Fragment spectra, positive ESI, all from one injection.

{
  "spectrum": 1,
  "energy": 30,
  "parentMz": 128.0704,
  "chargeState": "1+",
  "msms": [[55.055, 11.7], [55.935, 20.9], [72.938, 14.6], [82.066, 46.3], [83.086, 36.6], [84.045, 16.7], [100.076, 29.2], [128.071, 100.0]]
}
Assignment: Ion formula C6H10NO2+; adduct and structure open. Class: Carboxylic acids and derivatives. Estimated probability 0.99. RT 21.4 min.
Peaks: 128.071: precursor | 100.076: C5H10NO+ loss of CO | 84.045: C4H6NO+ loss of C2H4O | 82.066: C5H8N+ loss of CH2O2 | 55.055: C4H7+ loss of C2H3NO2
Candidates for C6H11NO3 [M+H-H2O]+, with the chance of each: CN1CC(O)CC1C(=O)O, p=5% | O=C(O)C1CCC(O)CN1, p=5% | other, p=90%

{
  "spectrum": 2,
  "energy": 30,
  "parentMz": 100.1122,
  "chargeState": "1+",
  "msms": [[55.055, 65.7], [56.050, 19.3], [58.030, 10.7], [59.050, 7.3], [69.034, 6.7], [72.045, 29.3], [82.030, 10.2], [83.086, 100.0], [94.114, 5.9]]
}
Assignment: Likely formula C6H13N ([M+H]+, ion C6H14N+). Estimated probability 0.96. RT 21.1 min.
Peaks: 83.086: C6H11+ loss of NH3 | 56.050: C3H6N+ loss of C3H8 | 55.055: C4H7+ loss of C2H7N
Candidates for C6H13N [M+H]+, with the chance of each: Cyclohexylamine, NC1CCCCC1, p=43% | other, p=57%

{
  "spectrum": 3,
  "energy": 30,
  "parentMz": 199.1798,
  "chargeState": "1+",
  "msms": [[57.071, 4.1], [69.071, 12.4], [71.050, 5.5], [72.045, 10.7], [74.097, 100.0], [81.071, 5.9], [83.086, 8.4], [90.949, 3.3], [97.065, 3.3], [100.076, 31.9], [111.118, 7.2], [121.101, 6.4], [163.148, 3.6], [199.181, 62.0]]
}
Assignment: Likely formula C11H22N2O ([M+H]+, ion C11H23N2O+). Estimated probability 0.96. RT 21.4 min.
Peaks: 199.181: precursor | 121.101: C9H13+ loss of C2H10N2O | 111.118: C8H15+ loss of C3H8N2O | 100.076: C5H10NO+ loss of C6H13N | 83.086: C6H11+ | 81.071: C6H9+ | 74.097: C4H12N+ | 72.045: C3H6NO+ | 71.050: C4H7O+ | 69.071: C5H9+ | 57.071: C4H9+
Candidates for C11H22N2O [M+H]+, with the chance of each: 3-cyclohexyl-1,1-diethylurea, CCN(CC)C(=O)NC1CCCCC1, p=26% | other, p=74%

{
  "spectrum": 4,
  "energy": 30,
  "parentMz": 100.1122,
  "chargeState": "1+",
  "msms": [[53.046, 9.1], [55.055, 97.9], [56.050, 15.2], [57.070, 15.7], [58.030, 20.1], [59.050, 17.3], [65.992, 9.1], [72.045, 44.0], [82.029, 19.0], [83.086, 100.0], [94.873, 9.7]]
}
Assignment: Likely formula C6H13N ([M+H]+, ion C6H14N+). Estimated probability 0.94. RT 21.6 min.
Peaks: 83.086: C6H11+ loss of NH3 | 57.070: C4H9+ loss of C2H5N | 56.050: C3H6N+ loss of C3H8 | 55.055: C4H7+ loss of C2H7N
Candidates for C6H13N [M+H]+, with the chance of each: Cyclohexylamine, NC1CCCCC1, p=42% | other, p=58%

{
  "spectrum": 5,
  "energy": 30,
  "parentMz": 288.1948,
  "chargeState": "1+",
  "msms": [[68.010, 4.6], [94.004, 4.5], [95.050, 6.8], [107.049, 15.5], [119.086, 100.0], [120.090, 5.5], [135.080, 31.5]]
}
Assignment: Likely formula C18H22O2 ([M+NH4]+, ion C18H26NO2+). Class: Benzene and substituted derivatives. Estimated probability 0.98. RT 21.4 min.
Peaks: 135.080: C9H11O+ | 119.086: C9H11+ | 107.049: C7H7O+ | 95.050: C6H7O+
Candidates for C18H22O2 [M+NH4]+, with the chance of each: Dicumyl peroxide, CC(C)(OOC(C)(C)c1ccccc1)c1ccccc1, p=10% | other, p=90%

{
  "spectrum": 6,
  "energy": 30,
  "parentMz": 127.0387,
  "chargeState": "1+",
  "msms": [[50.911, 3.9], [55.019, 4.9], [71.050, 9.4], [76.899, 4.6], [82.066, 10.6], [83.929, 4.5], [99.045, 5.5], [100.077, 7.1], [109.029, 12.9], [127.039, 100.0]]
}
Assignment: Ion formula C6H7O3+; adduct and structure open. Class: Pyrans. Estimated probability 1.00. RT 21.2 min.
Peaks: 127.039: precursor | 109.029: C6H5O2+ loss of H2O | 99.045: C5H7O2+ loss of CO | 71.050: C4H7O+ loss of C2O2 | 55.019: C3H3O+ loss of C3H4O2

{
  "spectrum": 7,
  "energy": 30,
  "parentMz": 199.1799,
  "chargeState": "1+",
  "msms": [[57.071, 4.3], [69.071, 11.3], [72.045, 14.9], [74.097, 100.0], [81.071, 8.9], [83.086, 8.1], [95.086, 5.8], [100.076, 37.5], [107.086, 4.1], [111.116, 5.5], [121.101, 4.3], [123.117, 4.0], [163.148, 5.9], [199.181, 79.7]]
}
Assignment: Likely formula C11H22N2O ([M+H]+, ion C11H23N2O+). Class: Organic carbonic acids and derivatives. Estimated probability 0.96. RT 20.9 min.
Peaks: 199.181: precursor | 121.101: C9H13+ loss of C2H10N2O | 111.116: C8H15+ loss of C3H8N2O | 107.086: C8H11+ loss of C3H12N2O | 100.076: C5H10NO+ loss of C6H13N | 95.086: C7H11+ | 83.086: C6H11+ | 81.071: C6H9+ | 74.097: C4H12N+ | 72.045: C3H6NO+ | 69.071: C5H9+ | 57.071: C4H9+
Candidates for C11H22N2O [M+H]+, with the chance of each: 3-cyclohexyl-1,1-diethylurea, CCN(CC)C(=O)NC1CCCCC1, p=27% | other, p=73%

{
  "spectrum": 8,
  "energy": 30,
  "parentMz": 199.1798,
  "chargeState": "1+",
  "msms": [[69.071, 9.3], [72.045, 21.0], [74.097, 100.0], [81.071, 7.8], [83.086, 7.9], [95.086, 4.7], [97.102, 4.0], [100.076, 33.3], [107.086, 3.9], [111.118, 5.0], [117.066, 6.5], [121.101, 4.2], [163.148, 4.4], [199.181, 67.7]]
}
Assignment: Likely formula C11H22N2O ([M+H]+, ion C11H23N2O+). Class: Organic carbonic acids and derivatives. Estimated probability 0.96. RT 21.6 min.
Peaks: 199.181: precursor | 121.101: C9H13+ loss of C2H10N2O | 111.118: C8H15+ loss of C3H8N2O | 100.076: C5H10NO+ loss of C6H13N | 97.102: C7H13+ | 95.086: C7H11+ | 83.086: C6H11+ | 81.071: C6H9+ | 74.097: C4H12N+ | 72.045: C3H6NO+ | 69.071: C5H9+
Candidates for C11H22N2O [M+H]+, with the chance of each: 3-cyclohexyl-1,1-diethylurea, CCN(CC)C(=O)NC1CCCCC1, p=27% | other, p=73%

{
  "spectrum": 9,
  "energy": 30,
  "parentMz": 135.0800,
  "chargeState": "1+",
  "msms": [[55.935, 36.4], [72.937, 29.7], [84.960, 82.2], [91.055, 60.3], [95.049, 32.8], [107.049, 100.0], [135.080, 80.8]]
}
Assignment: Ion formula C9H11O+; adduct and structure open. Estimated probability 1.00. RT 21.2 min.
Peaks: 135.080: precursor | 107.049: C7H7O+ loss of C2H4 | 95.049: C6H7O+ loss of C3H4 | 91.055: C7H7+ loss of C2H4O

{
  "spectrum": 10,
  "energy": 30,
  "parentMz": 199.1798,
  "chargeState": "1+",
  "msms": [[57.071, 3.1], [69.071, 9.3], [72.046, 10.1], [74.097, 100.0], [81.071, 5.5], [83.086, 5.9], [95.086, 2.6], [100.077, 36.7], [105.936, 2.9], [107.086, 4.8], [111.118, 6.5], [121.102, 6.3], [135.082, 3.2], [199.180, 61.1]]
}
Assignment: Likely formula C11H22N2O ([M+H]+, ion C11H23N2O+). Class: Organic carbonic acids and derivatives. Estimated probability 0.93. RT 21.3 min.
Peaks: 199.180: precursor | 121.102: C9H13+ loss of C2H10N2O | 111.118: C8H15+ loss of C3H8N2O | 107.086: C8H11+ loss of C3H12N2O | 100.077: C5H10NO+ loss of C6H13N | 83.086: C6H11+ | 81.071: C6H9+ | 74.097: C4H12N+ | 69.071: C5H9+
Candidates for C11H22N2O [M+H]+, with the chance of each: 3-cyclohexyl-1,1-diethylurea, CCN(CC)C(=O)NC1CCCCC1, p=20% | other, p=80%

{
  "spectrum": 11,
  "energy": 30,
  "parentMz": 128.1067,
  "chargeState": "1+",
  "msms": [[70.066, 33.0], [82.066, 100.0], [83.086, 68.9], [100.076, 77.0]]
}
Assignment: Likely formula C7H13NO ([M+H]+, ion C7H14NO+). Estimated probability 0.94. RT 20.8 min.
Peaks: 100.076: C5H10NO+ loss of C2H4 | 83.086: C6H11+ loss of CH3NO | 82.066: C5H8N+ loss of C2H6O | 70.066: C4H8N+ loss of C3H6O

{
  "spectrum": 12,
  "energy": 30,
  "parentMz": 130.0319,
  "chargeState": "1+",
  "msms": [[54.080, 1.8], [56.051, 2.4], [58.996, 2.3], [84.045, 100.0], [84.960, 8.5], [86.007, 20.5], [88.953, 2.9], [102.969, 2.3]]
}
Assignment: Ion formula C5H8NOS+; adduct and structure open. Possibly formed in the source. Estimated probability 1.00. RT 21.0 min.
Peaks: 86.007: C3H4NS+ loss of C2H4O | 84.045: C4H6NO+ loss of CH2S

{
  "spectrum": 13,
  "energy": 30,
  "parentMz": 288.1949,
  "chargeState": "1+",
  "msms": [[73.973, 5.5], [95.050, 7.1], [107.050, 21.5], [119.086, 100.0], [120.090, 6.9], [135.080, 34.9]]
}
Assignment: Likely formula C18H22O2 ([M+NH4]+, ion C18H26NO2+). Class: Benzene and substituted derivatives. Estimated probability 0.98. RT 20.8 min.
Peaks: 119.086: C9H11+ | 107.050: C7H7O+ | 95.050: C6H7O+
Candidates for C18H22O2 [M+NH4]+, with the chance of each: Dicumyl peroxide, CC(C)(OOC(C)(C)c1ccccc1)c1ccccc1, p=10% | other, p=90%

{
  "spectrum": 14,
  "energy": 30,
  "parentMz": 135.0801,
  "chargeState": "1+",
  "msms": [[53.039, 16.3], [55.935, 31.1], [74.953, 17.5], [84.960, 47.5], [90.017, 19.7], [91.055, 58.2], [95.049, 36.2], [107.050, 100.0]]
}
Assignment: Ion formula C9H11O+; adduct and structure open. Estimated probability 1.00. RT 21.5 min.
Peaks: 107.050: C7H7O+ loss of C2H4 | 95.049: C6H7O+ loss of C3H4 | 91.055: C7H7+ loss of C2H4O | 53.039: C4H5+ loss of C5H6O

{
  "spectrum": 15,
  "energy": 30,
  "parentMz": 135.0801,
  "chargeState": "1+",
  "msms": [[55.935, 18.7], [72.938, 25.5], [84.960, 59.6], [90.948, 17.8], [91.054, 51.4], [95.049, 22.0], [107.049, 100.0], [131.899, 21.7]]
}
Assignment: Ion formula C9H11O+; adduct and structure open. Estimated probability 1.00. RT 21.0 min.
Peaks: 107.049: C7H7O+ loss of C2H4 | 95.049: C6H7O+ loss of C3H4 | 91.054: C7H7+ loss of C2H4O

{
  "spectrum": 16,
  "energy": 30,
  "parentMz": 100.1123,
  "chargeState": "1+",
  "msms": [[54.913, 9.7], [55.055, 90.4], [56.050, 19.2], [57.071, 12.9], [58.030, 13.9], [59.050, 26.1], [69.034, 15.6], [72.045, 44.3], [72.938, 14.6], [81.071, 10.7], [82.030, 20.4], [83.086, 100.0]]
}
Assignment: Likely formula C6H13N ([M+H]+, ion C6H14N+). Estimated probability 0.94. RT 20.9 min.
Peaks: 83.086: C6H11+ loss of NH3 | 57.071: C4H9+ loss of C2H5N | 56.050: C3H6N+ loss of C3H8 | 55.055: C4H7+ loss of C2H7N
Candidates for C6H13N [M+H]+, with the chance of each: Cyclohexylamine, NC1CCCCC1, p=43% | other, p=57%

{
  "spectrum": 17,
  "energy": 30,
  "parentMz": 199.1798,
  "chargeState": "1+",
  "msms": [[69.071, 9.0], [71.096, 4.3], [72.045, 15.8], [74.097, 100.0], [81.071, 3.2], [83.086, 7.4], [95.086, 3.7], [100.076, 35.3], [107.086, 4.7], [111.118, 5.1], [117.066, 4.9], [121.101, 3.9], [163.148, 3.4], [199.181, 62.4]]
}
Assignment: Likely formula C11H22N2O ([M+H]+, ion C11H23N2O+). Class: Organic carbonic acids and derivatives. Estimated probability 0.95. RT 21.1 min.
Peaks: 199.181: precursor | 111.118: C8H15+ loss of C3H8N2O | 107.086: C8H11+ loss of C3H12N2O | 100.076: C5H10NO+ loss of C6H13N | 83.086: C6H11+ | 74.097: C4H12N+ | 72.045: C3H6NO+ | 69.071: C5H9+
Candidates for C11H22N2O [M+H]+, with the chance of each: 3-cyclohexyl-1,1-diethylurea, CCN(CC)C(=O)NC1CCCCC1, p=26% | other, p=74%

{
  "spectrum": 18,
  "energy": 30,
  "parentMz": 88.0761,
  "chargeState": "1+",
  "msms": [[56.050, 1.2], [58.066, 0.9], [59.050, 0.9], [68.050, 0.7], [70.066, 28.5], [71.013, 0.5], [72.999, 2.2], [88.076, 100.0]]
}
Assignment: Unknown. RT 21.4 min.

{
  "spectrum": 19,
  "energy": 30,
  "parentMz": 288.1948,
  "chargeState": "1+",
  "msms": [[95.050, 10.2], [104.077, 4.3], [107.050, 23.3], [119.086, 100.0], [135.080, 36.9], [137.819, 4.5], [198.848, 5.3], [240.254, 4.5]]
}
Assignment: Likely formula C18H22O2 ([M+NH4]+, ion C18H26NO2+). Class: Benzene and substituted derivatives. Estimated probability 0.97. RT 21.1 min.
Peaks: 135.080: C9H11O+ | 119.086: C9H11+ | 107.050: C7H7O+ | 95.050: C6H7O+
Candidates for C18H22O2 [M+NH4]+, with the chance of each: Dicumyl peroxide, CC(C)(OOC(C)(C)c1ccccc1)c1ccccc1, p=10% | other, p=90%

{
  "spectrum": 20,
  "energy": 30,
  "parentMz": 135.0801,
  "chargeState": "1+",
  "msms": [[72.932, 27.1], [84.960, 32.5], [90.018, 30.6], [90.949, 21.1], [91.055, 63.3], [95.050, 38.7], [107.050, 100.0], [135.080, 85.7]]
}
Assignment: Ion formula C9H11O+; adduct and structure open. Estimated probability 1.00. RT 21.7 min.
Peaks: 135.080: precursor | 107.050: C7H7O+ loss of C2H4 | 95.050: C6H7O+ loss of C3H4 | 91.055: C7H7+ loss of C2H4O

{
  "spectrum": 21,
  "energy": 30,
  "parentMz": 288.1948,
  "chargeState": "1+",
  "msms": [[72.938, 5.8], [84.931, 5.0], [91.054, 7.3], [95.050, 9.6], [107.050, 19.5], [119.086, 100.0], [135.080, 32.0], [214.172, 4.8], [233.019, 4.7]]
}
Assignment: Likely formula C18H22O2 ([M+NH4]+, ion C18H26NO2+). Class: Benzene and substituted derivatives. Estimated probability 0.97. RT 21.5 min.
Peaks: 135.080: C9H11O+ | 119.086: C9H11+ | 107.050: C7H7O+ | 95.050: C6H7O+ | 91.054: C7H7+
Candidates for C18H22O2 [M+NH4]+, with the chance of each: Dicumyl peroxide, CC(C)(OOC(C)(C)c1ccccc1)c1ccccc1, p=10% | other, p=90%

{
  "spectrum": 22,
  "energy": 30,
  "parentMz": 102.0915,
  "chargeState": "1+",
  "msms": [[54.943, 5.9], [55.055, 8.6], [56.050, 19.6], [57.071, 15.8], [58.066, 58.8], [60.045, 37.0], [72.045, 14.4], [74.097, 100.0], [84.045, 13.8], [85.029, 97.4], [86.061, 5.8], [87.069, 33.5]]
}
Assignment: Ion formula C5H12NO+; adduct and structure open. Estimated probability 0.93. RT 21.5 min.
Peaks: 86.061: C4H8NO+ loss of CH4 | 74.097: C4H12N+ loss of CO | 72.045: C3H6NO+ loss of C2H6 | 60.045: C2H6NO+ loss of C3H6 | 58.066: C3H8N+ loss of C2H4O | 57.071: C4H9+ loss of CH3NO | 56.050: C3H6N+ loss of C2H6O | 55.055: C4H7+ loss of CH5NO

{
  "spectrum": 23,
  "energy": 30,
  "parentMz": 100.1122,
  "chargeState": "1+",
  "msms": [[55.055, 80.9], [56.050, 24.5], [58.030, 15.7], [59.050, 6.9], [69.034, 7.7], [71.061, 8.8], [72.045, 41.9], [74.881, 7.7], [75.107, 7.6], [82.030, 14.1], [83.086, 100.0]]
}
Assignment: Likely formula C6H13N ([M+H]+, ion C6H14N+). Estimated probability 0.95. RT 21.4 min.
Peaks: 83.086: C6H11+ loss of NH3 | 56.050: C3H6N+ loss of C3H8 | 55.055: C4H7+ loss of C2H7N
Candidates for C6H13N [M+H]+, with the chance of each: Cyclohexylamine, NC1CCCCC1, p=43% | other, p=57%

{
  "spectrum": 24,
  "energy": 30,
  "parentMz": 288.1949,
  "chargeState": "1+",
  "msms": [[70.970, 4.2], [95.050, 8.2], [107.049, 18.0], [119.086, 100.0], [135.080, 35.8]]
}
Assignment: Likely formula C18H22O2 ([M+NH4]+, ion C18H26NO2+). Class: Benzene and substituted derivatives. Estimated probability 0.98. RT 21.0 min.
Peaks: 135.080: C9H11O+ | 119.086: C9H11+ | 107.049: C7H7O+ | 95.050: C6H7O+
Candidates for C18H22O2 [M+NH4]+, with the chance of each: Dicumyl peroxide, CC(C)(OOC(C)(C)c1ccccc1)c1ccccc1, p=10% | other, p=90%

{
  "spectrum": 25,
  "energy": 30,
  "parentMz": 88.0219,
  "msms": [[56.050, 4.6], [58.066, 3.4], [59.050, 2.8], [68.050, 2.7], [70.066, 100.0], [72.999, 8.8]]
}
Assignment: Unassigned. RT 21.4 min.

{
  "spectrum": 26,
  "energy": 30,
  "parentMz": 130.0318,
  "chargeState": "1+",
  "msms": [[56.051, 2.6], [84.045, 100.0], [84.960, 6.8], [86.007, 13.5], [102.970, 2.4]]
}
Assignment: Ion formula C5H8NOS+; adduct and structure open. Estimated probability 1.00. RT 21.2 min.
Peaks: 86.007: C3H4NS+ loss of C2H4O | 84.045: C4H6NO+ loss of CH2S

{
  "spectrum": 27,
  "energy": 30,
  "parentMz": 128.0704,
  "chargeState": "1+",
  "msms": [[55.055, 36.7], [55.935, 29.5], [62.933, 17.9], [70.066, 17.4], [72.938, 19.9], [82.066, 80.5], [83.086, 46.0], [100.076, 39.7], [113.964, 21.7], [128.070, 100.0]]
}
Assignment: Ion formula C6H10NO2+; adduct and structure open. Estimated probability 0.99. RT 21.6 min.
Peaks: 128.070: precursor | 100.076: C5H10NO+ loss of CO | 82.066: C5H8N+ loss of CH2O2 | 70.066: C4H8N+ loss of C2H2O2 | 55.055: C4H7+ loss of C2H3NO2
Candidates for C6H9NO2 [M+H]+, with the chance of each: 3-hydroxy-4-prop-2-enylazetidin-2-one, C=CCC1NC(=O)C1O, p=16% | 4-methyl-2-oxa-5-azabicyclo[2.2.1]heptan-3-one, CC12CC(CN1)OC2=O, p=3% | other, p=81%

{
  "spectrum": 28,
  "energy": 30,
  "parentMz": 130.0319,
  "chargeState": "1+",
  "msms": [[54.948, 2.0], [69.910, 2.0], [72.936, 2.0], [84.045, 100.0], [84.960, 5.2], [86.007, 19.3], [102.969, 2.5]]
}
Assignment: Ion formula C5H8NOS+; adduct and structure open. Possibly formed in the source. Estimated probability 1.00. RT 21.6 min.
Peaks: 86.007: C3H4NS+ loss of C2H4O | 84.045: C4H6NO+ loss of CH2S

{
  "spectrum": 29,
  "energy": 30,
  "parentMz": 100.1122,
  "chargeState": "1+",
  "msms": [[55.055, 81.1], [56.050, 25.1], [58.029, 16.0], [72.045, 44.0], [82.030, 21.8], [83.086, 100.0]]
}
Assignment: Likely formula C6H13N ([M+H]+, ion C6H14N+). Estimated probability 0.95. RT 21.2 min.
Peaks: 83.086: C6H11+ loss of NH3 | 56.050: C3H6N+ loss of C3H8 | 55.055: C4H7+ loss of C2H7N
Candidates for C6H13N [M+H]+, with the chance of each: Cyclohexylamine, NC1CCCCC1, p=43% | other, p=57%

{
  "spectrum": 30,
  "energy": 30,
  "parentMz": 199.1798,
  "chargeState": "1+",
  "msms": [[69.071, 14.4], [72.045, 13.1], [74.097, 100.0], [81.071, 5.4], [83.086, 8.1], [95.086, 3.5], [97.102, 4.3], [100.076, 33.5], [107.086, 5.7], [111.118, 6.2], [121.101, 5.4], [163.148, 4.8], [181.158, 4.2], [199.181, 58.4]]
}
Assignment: Likely formula C11H22N2O ([M+H]+, ion C11H23N2O+). Class: Organic carbonic acids and derivatives. Estimated probability 0.97. RT 20.7 min.
Peaks: 199.181: precursor | 121.101: C9H13+ loss of C2H10N2O | 111.118: C8H15+ loss of C3H8N2O | 107.086: C8H11+ loss of C3H12N2O | 100.076: C5H10NO+ loss of C6H13N | 97.102: C7H13+ | 83.086: C6H11+ | 81.071: C6H9+ | 74.097: C4H12N+ | 72.045: C3H6NO+ | 69.071: C5H9+
Candidates for C11H22N2O [M+H]+, with the chance of each: 3-cyclohexyl-1,1-diethylurea, CCN(CC)C(=O)NC1CCCCC1, p=27% | other, p=73%

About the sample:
Organism: Homo sapiens
Instrument: Agilent 6545 QTOF
Genotype: control (empty vector)
Extract: 80% methanol
Material: breast cancer cells
Strain: MDA-MB-231
Run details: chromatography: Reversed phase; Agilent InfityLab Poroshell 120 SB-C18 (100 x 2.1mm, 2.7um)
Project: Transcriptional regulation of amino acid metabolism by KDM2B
